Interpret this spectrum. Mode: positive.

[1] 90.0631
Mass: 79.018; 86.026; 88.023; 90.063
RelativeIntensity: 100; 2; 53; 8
No confident match or formula. RT 86 s.

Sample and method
Organism or sample type: Homo sapiens
Mass spectrometer: Q Exactive
Study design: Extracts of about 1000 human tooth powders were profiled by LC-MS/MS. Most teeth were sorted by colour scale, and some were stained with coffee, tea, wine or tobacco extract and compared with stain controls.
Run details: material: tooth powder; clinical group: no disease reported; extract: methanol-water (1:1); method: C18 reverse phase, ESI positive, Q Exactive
Dataset: phase2 1000 teeth
